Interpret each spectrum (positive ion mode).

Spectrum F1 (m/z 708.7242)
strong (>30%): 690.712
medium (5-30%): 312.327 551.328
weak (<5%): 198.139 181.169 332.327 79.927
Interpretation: Likely formula C46H93NO3 ([M+H]+, ion C46H94NO3+). Class: Sphingolipids.
Annotated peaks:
  690.712: C46H92NO2+ loss of H2O
  312.327: C20H42NO+

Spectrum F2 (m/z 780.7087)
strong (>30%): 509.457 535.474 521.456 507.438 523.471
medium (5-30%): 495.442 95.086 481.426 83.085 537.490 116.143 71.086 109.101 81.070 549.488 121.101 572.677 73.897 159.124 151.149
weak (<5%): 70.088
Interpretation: Level 3: TG 45:1 | C48H90O6 | [M+NH4]+.
Annotated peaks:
  549.488: C35H65O4+
  537.490: C34H65O4+
  535.474: C34H63O4+
  523.471: C33H63O4+
  521.456: C33H61O4+
  509.457: C32H61O4+
  495.442: C31H59O4+
  481.426: C30H57O4+
  151.149: C11H19+
  121.101: C9H13+
  116.143: C7H18N+
  109.101: C8H13+
  95.086: C7H11+
  83.085: C6H11+
  81.070: C6H9+
  71.086: C5H11+

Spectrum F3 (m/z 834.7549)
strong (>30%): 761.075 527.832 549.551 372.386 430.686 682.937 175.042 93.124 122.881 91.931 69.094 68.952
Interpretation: Unassigned.

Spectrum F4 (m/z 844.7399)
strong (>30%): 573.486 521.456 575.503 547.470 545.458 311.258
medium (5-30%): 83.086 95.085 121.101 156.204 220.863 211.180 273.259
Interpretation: Level 3: TG 50:4 | C53H94O6 | [M+NH4]+.
Annotated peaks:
  575.503: C37H67O4+
  545.458: C35H61O4+
  521.456: C33H61O4+
  311.258: C19H35O3+
  273.259: C20H33+
  121.101: C9H13+
  95.085: C7H11+
  83.086: C6H11+

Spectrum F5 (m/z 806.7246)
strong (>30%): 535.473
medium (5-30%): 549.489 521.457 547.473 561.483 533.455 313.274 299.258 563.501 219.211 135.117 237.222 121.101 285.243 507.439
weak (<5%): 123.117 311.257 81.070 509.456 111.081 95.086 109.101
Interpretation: [M+NH4]+ of TG 47:2, C50H92O6 (rule-based lipid annotation).
Annotated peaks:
  549.489: C35H65O4+
  547.473: C35H63O4+
  535.473: C34H63O4+
  533.455: C34H61O4+
  521.457: C33H61O4+
  509.456: C32H61O4+
  313.274: C19H37O3+
  311.257: C19H35O3+
  299.258: C18H35O3+
  285.243: C17H33O3+
  237.222: C16H29O+
  219.211: C16H27+
  135.117: C10H15+
  123.117: C9H15+
  121.101: C9H13+
  111.081: C7H11O+
  81.070: C6H9+

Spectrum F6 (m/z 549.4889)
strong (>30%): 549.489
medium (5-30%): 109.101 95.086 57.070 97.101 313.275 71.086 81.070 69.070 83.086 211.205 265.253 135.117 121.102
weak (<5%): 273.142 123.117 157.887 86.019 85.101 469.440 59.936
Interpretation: Likely formula C35H66O5 ([M+H-H2O]+, ion C35H65O4+). Class: Glycerolipids.
Annotated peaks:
  549.489: precursor
  469.440: C33H57O+ loss of C2H8O3
  265.253: C18H33O+
  211.205: C14H27O+
  135.117: C10H15+
  123.117: C9H15+
  121.102: C9H13+
  109.101: C8H13+
  97.101: C7H13+
  95.086: C7H11+
  85.101: C6H13+
  83.086: C6H11+
  81.070: C6H9+
  71.086: C5H11+
  69.070: C5H9+
  57.070: C4H9+

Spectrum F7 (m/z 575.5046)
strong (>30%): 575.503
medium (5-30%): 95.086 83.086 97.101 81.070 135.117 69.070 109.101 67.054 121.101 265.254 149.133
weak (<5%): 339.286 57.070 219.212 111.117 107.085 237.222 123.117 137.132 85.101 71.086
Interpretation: Composition C37H67O4+; not identified further.
Annotated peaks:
  575.503: precursor
  265.254: C18H33O+
  237.222: C16H29O+
  219.212: C16H27+
  149.133: C11H17+
  137.132: C10H17+
  135.117: C10H15+
  123.117: C9H15+
  121.101: C9H13+
  111.117: C8H15+
  109.101: C8H13+
  107.085: C8H11+
  97.101: C7H13+
  95.086: C7H11+
  85.101: C6H13+
  83.086: C6H11+
  81.070: C6H9+
  71.086: C5H11+
  69.070: C5H9+
  67.054: C5H7+
  57.070: C4H9+

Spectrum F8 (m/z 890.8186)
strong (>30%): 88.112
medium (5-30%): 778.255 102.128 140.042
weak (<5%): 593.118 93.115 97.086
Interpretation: Composition C56H108NO6+; not identified further.

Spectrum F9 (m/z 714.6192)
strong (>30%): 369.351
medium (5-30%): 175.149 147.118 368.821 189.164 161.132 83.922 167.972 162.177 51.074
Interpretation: Lipid: CE 22:6 (C49H76O2, [M+NH4]+).
Annotated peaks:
  369.351: C27H45+
  189.164: C14H21+
  175.149: C13H19+
  161.132: C12H17+

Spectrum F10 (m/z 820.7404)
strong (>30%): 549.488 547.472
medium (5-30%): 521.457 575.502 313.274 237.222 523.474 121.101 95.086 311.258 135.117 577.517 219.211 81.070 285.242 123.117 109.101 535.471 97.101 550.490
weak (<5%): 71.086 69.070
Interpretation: Level 3: TG 48:2 | C51H94O6 | [M+NH4]+.
Annotated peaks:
  577.517: C37H69O4+
  575.502: C37H67O4+
  549.488: C35H65O4+
  547.472: C35H63O4+
  535.471: C34H63O4+
  523.474: C33H63O4+
  521.457: C33H61O4+
  313.274: C19H37O3+
  311.258: C19H35O3+
  285.242: C17H33O3+
  237.222: C16H29O+
  219.211: C16H27+
  135.117: C10H15+
  123.117: C9H15+
  121.101: C9H13+
  109.101: C8H13+
  97.101: C7H13+
  95.086: C7H11+
  81.070: C6H9+
  71.086: C5H11+
  69.070: C5H9+

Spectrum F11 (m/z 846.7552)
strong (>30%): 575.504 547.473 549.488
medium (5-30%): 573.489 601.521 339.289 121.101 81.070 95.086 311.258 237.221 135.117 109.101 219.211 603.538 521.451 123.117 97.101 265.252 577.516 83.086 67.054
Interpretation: Lipid: TG 50:3 (C53H96O6, [M+NH4]+).
Annotated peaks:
  601.521: C39H69O4+
  575.504: C37H67O4+
  573.489: C37H65O4+
  549.488: C35H65O4+
  547.473: C35H63O4+
  339.289: C21H39O3+
  311.258: C19H35O3+
  265.252: C18H33O+
  237.221: C16H29O+
  219.211: C16H27+
  135.117: C10H15+
  123.117: C9H15+
  121.101: C9H13+
  109.101: C8H13+
  97.101: C7H13+
  95.086: C7H11+
  83.086: C6H11+
  81.070: C6H9+
  67.054: C5H7+

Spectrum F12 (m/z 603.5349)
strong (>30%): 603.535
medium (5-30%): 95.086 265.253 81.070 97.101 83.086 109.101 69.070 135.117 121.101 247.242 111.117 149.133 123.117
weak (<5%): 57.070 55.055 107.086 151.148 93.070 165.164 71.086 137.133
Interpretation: Composition C39H71O4+; not identified further. Class: Glycerolipids.
Annotated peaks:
  603.535: precursor
  265.253: C18H33O+
  247.242: C18H31+
  165.164: C12H21+
  151.148: C11H19+
  149.133: C11H17+
  137.133: C10H17+
  135.117: C10H15+
  123.117: C9H15+
  121.101: C9H13+
  111.117: C8H15+
  109.101: C8H13+
  107.086: C8H11+
  97.101: C7H13+
  95.086: C7H11+
  93.070: C7H9+
  83.086: C6H11+
  81.070: C6H9+
  71.086: C5H11+
  69.070: C5H9+
  57.070: C4H9+
  55.055: C4H7+

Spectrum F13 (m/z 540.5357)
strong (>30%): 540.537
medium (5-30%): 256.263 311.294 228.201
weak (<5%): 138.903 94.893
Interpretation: Composition C34H70NO3+; not identified further.
Annotated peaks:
  540.537: precursor
  311.294: C20H39O2+
  256.263: C16H34NO+

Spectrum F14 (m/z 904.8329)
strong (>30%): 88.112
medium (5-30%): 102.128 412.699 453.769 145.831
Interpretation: Composition C57H110NO6+; not identified further. Class: Glycerolipids.

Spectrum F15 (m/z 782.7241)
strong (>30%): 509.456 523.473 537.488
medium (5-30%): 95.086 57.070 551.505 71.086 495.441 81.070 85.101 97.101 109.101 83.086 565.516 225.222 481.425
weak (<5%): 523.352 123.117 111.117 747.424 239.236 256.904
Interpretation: Lipid: TG 45:0 (C48H92O6, [M+NH4]+). Only the total of carbons and double bonds is known.
Annotated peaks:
  551.505: C35H67O4+
  537.488: C34H65O4+
  523.473: C33H63O4+
  509.456: C32H61O4+
  495.441: C31H59O4+
  481.425: C30H57O4+
  225.222: C15H29O+
  123.117: C9H15+
  111.117: C8H15+
  109.101: C8H13+
  97.101: C7H13+
  95.086: C7H11+
  85.101: C6H13+
  83.086: C6H11+
  81.070: C6H9+
  71.086: C5H11+
  57.070: C4H9+

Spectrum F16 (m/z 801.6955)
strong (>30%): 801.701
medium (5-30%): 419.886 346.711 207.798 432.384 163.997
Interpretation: No annotation.

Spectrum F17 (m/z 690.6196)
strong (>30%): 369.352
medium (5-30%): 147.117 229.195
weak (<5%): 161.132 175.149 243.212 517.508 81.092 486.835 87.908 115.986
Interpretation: cholesteryl ester; CE 20:4; C47H76O2; [M+NH4]+.
Annotated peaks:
  369.352: C27H45+
  229.195: C17H25+
  175.149: C13H19+
  161.132: C12H17+
  147.117: C11H15+

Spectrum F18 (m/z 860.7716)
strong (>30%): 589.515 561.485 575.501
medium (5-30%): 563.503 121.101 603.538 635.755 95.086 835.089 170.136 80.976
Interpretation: [M+NH4]+ of TG 51:3, C54H98O6 (rule-based lipid annotation).
Annotated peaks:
  603.538: C39H71O4+
  563.503: C36H67O4+
  121.101: C9H13+
  95.086: C7H11+

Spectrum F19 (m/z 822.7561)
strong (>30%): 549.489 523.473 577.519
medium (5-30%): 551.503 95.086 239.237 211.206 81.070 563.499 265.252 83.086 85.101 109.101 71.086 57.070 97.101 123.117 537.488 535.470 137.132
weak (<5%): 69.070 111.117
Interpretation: triacylglycerol; TG 48:1; C51H96O6; [M+NH4]+.
Annotated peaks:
  577.519: C37H69O4+
  551.503: C35H67O4+
  549.489: C35H65O4+
  537.488: C34H65O4+
  523.473: C33H63O4+
  265.252: C18H33O+
  239.237: C16H31O+
  211.206: C14H27O+
  137.132: C10H17+
  123.117: C9H15+
  109.101: C8H13+
  97.101: C7H13+
  95.086: C7H11+
  85.101: C6H13+
  83.086: C6H11+
  81.070: C6H9+
  71.086: C5H11+
  69.070: C5H9+
  57.070: C4H9+

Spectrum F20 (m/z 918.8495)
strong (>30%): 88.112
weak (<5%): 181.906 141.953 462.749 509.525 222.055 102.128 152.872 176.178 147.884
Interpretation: Composition C58H112NO6+; not identified further. Class: Glycerolipids.

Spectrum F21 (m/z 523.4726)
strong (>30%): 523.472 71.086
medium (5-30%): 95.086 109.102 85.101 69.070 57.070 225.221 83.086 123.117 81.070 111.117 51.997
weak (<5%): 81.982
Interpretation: Composition C33H63O4+; not identified further.
Annotated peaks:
  523.472: precursor
  225.221: C15H29O+
  123.117: C9H15+
  111.117: C8H15+
  109.102: C8H13+
  95.086: C7H11+
  85.101: C6H13+
  83.086: C6H11+
  81.070: C6H9+
  71.086: C5H11+
  69.070: C5H9+
  57.070: C4H9+

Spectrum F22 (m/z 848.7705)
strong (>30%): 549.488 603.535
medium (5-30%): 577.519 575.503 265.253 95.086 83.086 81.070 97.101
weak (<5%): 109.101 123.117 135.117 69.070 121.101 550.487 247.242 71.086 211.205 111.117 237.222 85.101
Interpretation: [M+NH4]+ of TG 50:2, C53H98O6 (rule-based lipid annotation).
Annotated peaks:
  603.535: C39H71O4+
  577.519: C37H69O4+
  575.503: C37H67O4+
  549.488: C35H65O4+
  265.253: C18H33O+
  123.117: C9H15+
  109.101: C8H13+
  97.101: C7H13+
  95.086: C7H11+
  83.086: C6H11+
  81.070: C6H9+

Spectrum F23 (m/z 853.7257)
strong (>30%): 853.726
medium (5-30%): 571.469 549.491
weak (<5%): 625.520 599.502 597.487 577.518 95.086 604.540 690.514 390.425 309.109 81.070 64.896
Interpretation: Likely formula C53H98O6 ([M+Na]+, ion C53H98NaO6+). Class: Glycerolipids.
Annotated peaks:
  853.726: precursor
  625.520: C39H70NaO4+
  597.487: C37H66NaO4+
  571.469: C35H64NaO4+
  95.086: C7H11+
  81.070: C6H9+

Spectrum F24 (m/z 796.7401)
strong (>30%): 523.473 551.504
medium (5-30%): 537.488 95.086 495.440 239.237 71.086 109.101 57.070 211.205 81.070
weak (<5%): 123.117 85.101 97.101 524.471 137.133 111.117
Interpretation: Level 3: TG 46:0 | C49H94O6 | [M+NH4]+.
Annotated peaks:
  551.504: C35H67O4+
  537.488: C34H65O4+
  523.473: C33H63O4+
  495.440: C31H59O4+
  239.237: C16H31O+
  123.117: C9H15+
  109.101: C8H13+
  95.086: C7H11+
  85.101: C6H13+
  81.070: C6H9+
  71.086: C5H11+
  57.070: C4H9+

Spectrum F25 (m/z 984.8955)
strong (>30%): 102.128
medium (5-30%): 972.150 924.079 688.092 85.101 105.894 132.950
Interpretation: Composition C63H118NO6+; not identified further.
Annotated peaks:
  85.101: C6H13+

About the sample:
Organism: Homo sapiens
Acquired on: Thermo Q Exactive Orbitrap
Study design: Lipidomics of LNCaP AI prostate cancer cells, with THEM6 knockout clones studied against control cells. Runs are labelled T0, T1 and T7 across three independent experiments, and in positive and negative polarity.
Preparation in this study: Single-phase butanol-methanol (1:1) extraction from cell plates with Splash Lipidomix internal standard; CSH C18 reversed-phase UPLC, Q Exactive Orbitrap, positive and negative ESI.
Extract: butanol-methanol (1:1)
Strain: LNCaP AI
Material: LNCaP AI cells
Method: positive polarity, reversed-phase C18
Title: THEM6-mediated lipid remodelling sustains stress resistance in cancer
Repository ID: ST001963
